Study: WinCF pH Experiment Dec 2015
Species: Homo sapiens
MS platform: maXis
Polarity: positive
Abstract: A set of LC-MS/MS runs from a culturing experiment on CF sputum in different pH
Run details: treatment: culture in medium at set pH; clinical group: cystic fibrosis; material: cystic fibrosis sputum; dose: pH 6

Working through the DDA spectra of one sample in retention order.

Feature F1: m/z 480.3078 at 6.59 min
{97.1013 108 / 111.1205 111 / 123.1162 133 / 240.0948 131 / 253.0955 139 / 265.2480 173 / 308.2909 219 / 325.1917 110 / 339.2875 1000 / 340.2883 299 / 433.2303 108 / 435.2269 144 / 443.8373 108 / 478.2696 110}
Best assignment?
lysophosphatidylethanolamine; LPE 18:1; C23H46NO7P; [M+H]+. The chain is known only by its carbons and double bonds.
Peak formulas, by exact mass: 97.1013: C7H13+; 123.1162: C9H15+; 339.2875: C21H39O3+

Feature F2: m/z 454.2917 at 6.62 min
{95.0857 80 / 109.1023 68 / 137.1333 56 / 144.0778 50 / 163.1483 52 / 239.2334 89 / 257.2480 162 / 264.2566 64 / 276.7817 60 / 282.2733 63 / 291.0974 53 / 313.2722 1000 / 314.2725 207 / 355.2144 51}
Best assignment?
LPE 16:0, C21H44NO7P, [M+H]+; lysophosphatidylethanolamine by its class-specific fragments.
Peak formulas, by exact mass: 95.0857: C7H11+; 163.1483: C12H19+; 257.2480: C16H33O2+; 313.2722: C19H37O3+

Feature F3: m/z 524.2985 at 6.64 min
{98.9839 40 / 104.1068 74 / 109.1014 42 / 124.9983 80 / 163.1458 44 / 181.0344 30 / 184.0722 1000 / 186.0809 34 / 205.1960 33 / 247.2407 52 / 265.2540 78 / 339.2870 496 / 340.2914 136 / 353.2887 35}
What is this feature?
[M+H]+ of LPS 18:1, C24H46NO9P. (p = 0.93).
Peak formulas, by exact mass: 98.9839: H4O4P+; 104.1068: C5H14NO+; 109.1014: C8H13+; 124.9983: C2H6O4P+; 184.0722: C5H15NO4P+; 247.2407: C18H31+; 339.2870: C21H39O3+

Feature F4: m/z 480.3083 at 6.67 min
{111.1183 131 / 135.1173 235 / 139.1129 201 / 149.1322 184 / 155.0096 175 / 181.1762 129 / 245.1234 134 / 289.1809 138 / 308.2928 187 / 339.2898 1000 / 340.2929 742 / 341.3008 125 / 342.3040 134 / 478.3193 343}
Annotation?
Fragments are those of a lysophosphatidylethanolamine. Mass fits LPE 18:1, C23H46NO7P, as [M+H]+.
Peak formulas, by exact mass: 135.1173: C10H15+; 149.1322: C11H17+; 155.0096: C3H8O5P+; 308.2928: C20H38NO+; 339.2898: C21H39O3+

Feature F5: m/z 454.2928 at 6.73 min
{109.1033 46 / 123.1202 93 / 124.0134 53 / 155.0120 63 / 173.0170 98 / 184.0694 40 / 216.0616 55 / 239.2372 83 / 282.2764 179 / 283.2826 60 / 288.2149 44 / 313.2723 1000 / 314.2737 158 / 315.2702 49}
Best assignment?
lysophosphatidylethanolamine; LPE 16:0; C21H44NO7P; [M+H]+. The spectrum gives chain length, not branching or attachment site.
Peak formulas, by exact mass: 216.0616: C5H15NO6P+; 239.2372: C16H31O+; 282.2764: C18H36NO+; 288.2149: C15H30NO4+; 313.2723: C19H37O3+

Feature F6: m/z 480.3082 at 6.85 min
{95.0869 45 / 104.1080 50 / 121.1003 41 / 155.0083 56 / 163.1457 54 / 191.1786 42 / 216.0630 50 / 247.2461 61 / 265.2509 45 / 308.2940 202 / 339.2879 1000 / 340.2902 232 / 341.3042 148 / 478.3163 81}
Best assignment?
[M+H]+ of LPE 18:1, C23H46NO7P (rule-based lipid annotation).
Peak formulas, by exact mass: 121.1003: C9H13+; 191.1786: C14H23+; 216.0630: C5H15NO6P+; 265.2509: C18H33O+; 308.2940: C20H38NO+; 339.2879: C21H39O3+; 341.3042: C21H41O3+

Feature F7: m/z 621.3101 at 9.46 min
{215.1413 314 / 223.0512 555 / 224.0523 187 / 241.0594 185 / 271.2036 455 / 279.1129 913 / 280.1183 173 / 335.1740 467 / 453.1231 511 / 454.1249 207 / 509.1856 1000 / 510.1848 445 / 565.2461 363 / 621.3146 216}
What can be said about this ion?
Ion C33H51O7P2+, likely [M+H]+ of C33H50O7P2; structure open. Likely class: Benzene and substituted derivatives. (p = 0.91).
Chance of each structure for C33H50O7P2 [M+H]+: CC(C)(C)c1ccc(OP2OCC3(CO2)COP(=O)(Oc2ccc(C(C)(C)C)cc2C(C)(C)C)OC3)c(C(C)(C)C)c1: 0.30; CC(C)(C)c1ccc(OP2(=O)OCC3(CO2)COP(=O)(c2ccc(C(C)(C)C)cc2C(C)(C)C)OC3)c(C(C)(C)C)c1 (in silico): 0.04; not listed: 0.66
Peak formulas, by exact mass: 215.1413: C15H19O+; 223.0512: C11H12O3P+; 271.2036: C19H27O+; 453.1231: C21H27O7P2+; 509.1856: C25H35O7P2+; 565.2461: C29H43O7P2+; 621.3146: C33H51O7P2+ precursor

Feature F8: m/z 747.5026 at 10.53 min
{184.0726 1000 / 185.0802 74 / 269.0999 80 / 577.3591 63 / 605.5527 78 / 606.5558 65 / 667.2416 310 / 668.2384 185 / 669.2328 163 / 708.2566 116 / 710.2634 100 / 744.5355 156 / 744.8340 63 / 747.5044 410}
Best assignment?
No annotation.

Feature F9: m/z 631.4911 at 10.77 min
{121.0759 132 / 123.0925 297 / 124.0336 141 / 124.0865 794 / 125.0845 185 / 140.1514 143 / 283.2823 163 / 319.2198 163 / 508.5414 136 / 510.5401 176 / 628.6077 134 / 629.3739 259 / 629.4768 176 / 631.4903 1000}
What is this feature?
Unassigned.

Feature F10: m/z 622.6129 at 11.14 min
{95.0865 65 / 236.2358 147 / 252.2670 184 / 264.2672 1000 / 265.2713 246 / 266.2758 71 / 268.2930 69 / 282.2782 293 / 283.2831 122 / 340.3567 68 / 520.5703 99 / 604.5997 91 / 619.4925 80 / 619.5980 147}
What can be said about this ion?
Lipid: Cer 18:1;O2/22:0 (C40H79NO3, [M+H]+).
Peak formulas, by exact mass: 236.2358: C16H30N+; 252.2670: C17H34N+; 264.2672: C18H34N+; 282.2782: C18H36NO+; 340.3567: C22H46NO+; 604.5997: C40H78NO2+

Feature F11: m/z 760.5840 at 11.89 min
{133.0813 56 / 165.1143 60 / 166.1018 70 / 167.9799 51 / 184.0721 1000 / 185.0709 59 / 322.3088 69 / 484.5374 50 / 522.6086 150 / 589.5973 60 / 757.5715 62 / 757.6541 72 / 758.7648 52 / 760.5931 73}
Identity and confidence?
phosphatidylcholine; PC 34:1; C42H82NO8P; [M+H]+. Only the total of carbons and double bonds is known.
Peak formulas, by exact mass: 184.0721: C5H15NO4P+; 322.3088: C21H40NO+
